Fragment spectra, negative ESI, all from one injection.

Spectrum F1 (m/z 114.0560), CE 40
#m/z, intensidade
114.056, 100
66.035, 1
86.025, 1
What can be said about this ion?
Proline, O=C(O)C1CCCN1 or a close isomer (C5H9NO2, [M-H]-). Likely class: Carboxylic acids and derivatives. Eluted at 186 s.
Chance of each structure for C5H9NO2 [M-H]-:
  Proline, O=C(O)C1CCCN1, p=48%
  not listed, p=52%
Assigned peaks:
  114.056 = precursor
  86.025 = C3H4NO2- (C2H4 lost)
  66.035 = C4H4N- (CH4O2 lost)

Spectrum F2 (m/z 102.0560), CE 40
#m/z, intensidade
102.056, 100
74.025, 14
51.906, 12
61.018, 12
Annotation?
Ion C4H8NO2-, likely [M-H]- of C4H9NO2; structure open. Eluted at 186 s.
Chance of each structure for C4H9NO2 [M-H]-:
  N-Ethylglycine, CCNCC(=O)O, p=8%
  gamma-Aminobutyric acid, NCCCC(=O)O, p=6%
  not listed, p=86%
Assigned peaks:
  102.056 = precursor
  74.025 = C2H4NO2- (C2H4 lost)

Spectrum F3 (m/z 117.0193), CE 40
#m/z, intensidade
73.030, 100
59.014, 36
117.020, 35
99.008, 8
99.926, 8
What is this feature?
Composition C4H5O4-; not identified further. Eluted at 188 s.
Assigned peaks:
  117.020 = precursor
  99.008 = C4H3O3- (H2O lost)
  73.030 = C3H5O2- (CO2 lost)
  59.014 = C2H3O2- (C2H2O2 lost)

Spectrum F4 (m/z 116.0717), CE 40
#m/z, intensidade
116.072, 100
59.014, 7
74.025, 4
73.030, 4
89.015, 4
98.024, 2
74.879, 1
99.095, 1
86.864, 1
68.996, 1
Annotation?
Composition C5H10NO2-; not identified further. Likely class: Carboxylic acids and derivatives. Eluted at 195 s.
Assigned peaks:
  116.072 = precursor
  74.025 = C2H4NO2- (C3H6 lost)
  73.030 = C3H5O2- (C2H5N lost)
  59.014 = C2H3O2- (C3H7N lost)

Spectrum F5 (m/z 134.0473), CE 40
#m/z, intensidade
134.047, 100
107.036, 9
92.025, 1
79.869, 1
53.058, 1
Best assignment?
Composition C5H4N5-; not identified further. Eluted at 197 s.
Assigned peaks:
  134.047 = precursor
  107.036 = C4H3N4- (HCN lost)
  92.025 = C4H2N3- (CH2N2 lost)

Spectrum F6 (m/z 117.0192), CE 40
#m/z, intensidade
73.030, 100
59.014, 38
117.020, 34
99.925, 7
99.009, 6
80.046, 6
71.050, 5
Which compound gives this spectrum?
Composition C4H5O4-; not identified further. Eluted at 199 s.
Assigned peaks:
  117.020 = precursor
  99.009 = C4H3O3- (H2O lost)
  73.030 = C3H5O2- (CO2 lost)
  59.014 = C2H3O2- (C2H2O2 lost)

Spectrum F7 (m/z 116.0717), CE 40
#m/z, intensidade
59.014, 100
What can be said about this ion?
Composition C5H10NO2-; not identified further. Eluted at 201 s.
Assigned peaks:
  59.014 = C2H3O2- (C3H7N lost)

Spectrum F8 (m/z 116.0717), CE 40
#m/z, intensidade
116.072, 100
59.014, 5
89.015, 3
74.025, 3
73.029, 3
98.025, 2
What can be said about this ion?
Composition C5H10NO2-; not identified further. Likely class: Carboxylic acids and derivatives. Eluted at 207 s.
Assigned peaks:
  116.072 = precursor
  74.025 = C2H4NO2- (C3H6 lost)
  73.029 = C3H5O2- (C2H5N lost)
  59.014 = C2H3O2- (C3H7N lost)

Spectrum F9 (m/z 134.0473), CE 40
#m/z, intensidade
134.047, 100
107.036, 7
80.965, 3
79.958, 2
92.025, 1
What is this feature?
Composition C5H4N5-; not identified further. Eluted at 208 s.
Assigned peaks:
  134.047 = precursor
  107.036 = C4H3N4- (HCN lost)
  92.025 = C4H2N3- (CH2N2 lost)

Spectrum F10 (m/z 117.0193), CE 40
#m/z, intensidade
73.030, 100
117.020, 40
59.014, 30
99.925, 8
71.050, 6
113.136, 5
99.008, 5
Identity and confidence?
Composition C4H5O4-; not identified further. Eluted at 210 s.
Assigned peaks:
  117.020 = precursor
  99.008 = C4H3O3- (H2O lost)
  73.030 = C3H5O2- (CO2 lost)
  59.014 = C2H3O2- (C2H2O2 lost)

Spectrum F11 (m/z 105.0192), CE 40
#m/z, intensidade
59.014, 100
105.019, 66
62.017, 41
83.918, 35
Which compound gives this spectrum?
Composition C3H5O4-; not identified further. Eluted at 211 s.
Assigned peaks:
  105.019 = precursor
  59.014 = C2H3O2- (CH2O2 lost)

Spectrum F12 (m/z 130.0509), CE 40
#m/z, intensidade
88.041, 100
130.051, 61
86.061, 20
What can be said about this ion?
Ion C5H8NO3-, likely [M-H]- of C5H9NO3; structure open. Likely class: Carboxylic acids and derivatives. Eluted at 213 s.
Chance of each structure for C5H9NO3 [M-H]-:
  N-acetylalanine, CC(=O)NC(C)C(=O)O, p=25%
  not listed, p=75%
Assigned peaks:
  130.051 = precursor
  88.041 = C3H6NO2- (C2H2O lost)
  86.061 = C4H8NO- (CO2 lost)

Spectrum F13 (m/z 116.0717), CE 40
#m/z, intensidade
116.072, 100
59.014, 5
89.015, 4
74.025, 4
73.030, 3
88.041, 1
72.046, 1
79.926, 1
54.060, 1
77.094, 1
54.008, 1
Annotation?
Composition C5H10NO2-; not identified further. Likely class: Carboxylic acids and derivatives. Eluted at 218 s.
Assigned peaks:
  116.072 = precursor
  88.041 = C3H6NO2- (C2H4 lost)
  74.025 = C2H4NO2- (C3H6 lost)
  73.030 = C3H5O2- (C2H5N lost)
  72.046 = C3H6NO- (C2H4O lost)
  59.014 = C2H3O2- (C3H7N lost)

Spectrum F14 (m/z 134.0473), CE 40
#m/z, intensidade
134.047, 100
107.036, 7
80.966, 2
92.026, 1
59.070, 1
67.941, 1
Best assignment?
Composition C5H4N5-; not identified further. Eluted at 220 s.
Assigned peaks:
  134.047 = precursor
  107.036 = C4H3N4- (HCN lost)
  92.026 = C4H2N3- (CH2N2 lost)

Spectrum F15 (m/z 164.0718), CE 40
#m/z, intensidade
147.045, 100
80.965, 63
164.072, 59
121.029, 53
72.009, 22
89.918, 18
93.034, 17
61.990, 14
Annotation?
Composition C9H10NO2-; not identified further. Eluted at 228 s.
Assigned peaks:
  164.072 = precursor
  147.045 = C9H7O2- (NH3 lost)
  121.029 = C7H5O2- (C2H5N lost)
  93.034 = C6H5O- (C3H5NO lost)
  72.009 = C2H2NO2- (C7H8 lost)

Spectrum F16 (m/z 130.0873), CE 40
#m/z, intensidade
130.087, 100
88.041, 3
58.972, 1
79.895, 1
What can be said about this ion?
Composition C6H12NO2-; not identified further. Eluted at 230 s.
Assigned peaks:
  130.087 = precursor
  88.041 = C3H6NO2- (C3H6 lost)

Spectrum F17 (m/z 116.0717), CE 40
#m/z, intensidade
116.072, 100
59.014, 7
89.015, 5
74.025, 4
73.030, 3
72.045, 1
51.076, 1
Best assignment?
Composition C5H10NO2-; not identified further. Eluted at 230 s.
Assigned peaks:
  116.072 = precursor
  74.025 = C2H4NO2- (C3H6 lost)
  73.030 = C3H5O2- (C2H5N lost)
  72.045 = C3H6NO- (C2H4O lost)
  59.014 = C2H3O2- (C3H7N lost)

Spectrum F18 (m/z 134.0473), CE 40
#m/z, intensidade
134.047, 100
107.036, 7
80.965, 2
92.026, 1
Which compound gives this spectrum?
Composition C5H4N5-; not identified further. Eluted at 232 s.
Assigned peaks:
  134.047 = precursor
  107.036 = C4H3N4- (HCN lost)
  92.026 = C4H2N3- (CH2N2 lost)

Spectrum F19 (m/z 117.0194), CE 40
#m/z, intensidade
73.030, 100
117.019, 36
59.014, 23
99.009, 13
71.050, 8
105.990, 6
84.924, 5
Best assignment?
Composition C4H5O4-; not identified further. Eluted at 234 s.
Assigned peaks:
  117.019 = precursor
  99.009 = C4H3O3- (H2O lost)
  73.030 = C3H5O2- (CO2 lost)
  59.014 = C2H3O2- (C2H2O2 lost)

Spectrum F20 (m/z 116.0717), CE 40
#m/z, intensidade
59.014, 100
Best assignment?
Composition C5H10NO2-; not identified further. Eluted at 235 s.
Assigned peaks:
  59.014 = C2H3O2- (C3H7N lost)

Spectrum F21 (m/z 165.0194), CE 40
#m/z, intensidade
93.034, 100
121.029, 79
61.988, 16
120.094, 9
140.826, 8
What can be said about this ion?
Composition C8H5O4-; not identified further. Eluted at 237 s.
Assigned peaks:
  121.029 = C7H5O2- (CO2 lost)
  93.034 = C6H5O- (C2O3 lost)

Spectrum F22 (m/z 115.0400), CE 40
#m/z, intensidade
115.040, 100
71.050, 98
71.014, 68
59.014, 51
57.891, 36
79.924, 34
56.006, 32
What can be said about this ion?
Ion C5H7O3-, likely [M-H]- of C5H8O3; structure open. Eluted at 239 s.
Chance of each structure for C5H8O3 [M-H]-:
  5-oxopentanoate, O=CCCCC(=O)O, p=15%
  4-methyloxetane-2-carboxylic acid, CC1CC(C(=O)O)O1, p=12%
  4-(1-hydroxyethyl)oxetan-2-one, CC(O)C1CC(=O)O1, p=5%
  not listed, p=68%
Assigned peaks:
  115.040 = precursor
  71.050 = C4H7O- (CO2 lost)
  71.014 = C3H3O2- (C2H4O lost)
  59.014 = C2H3O2- (C3H4O lost)

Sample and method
Source: Homo sapiens
MS platform: Thermo Q Exactive Plus Orbitrap
Preparation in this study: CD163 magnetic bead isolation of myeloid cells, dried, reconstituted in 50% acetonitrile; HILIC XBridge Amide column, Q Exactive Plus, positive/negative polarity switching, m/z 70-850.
Clinical group: glioblastoma
Material: tumor-infiltrating myeloid cells
This injection: treatment: Tumor; chromatography: HILIC; Water''s Xbridge amide (100 x 3mm, 3.5 um)
Title: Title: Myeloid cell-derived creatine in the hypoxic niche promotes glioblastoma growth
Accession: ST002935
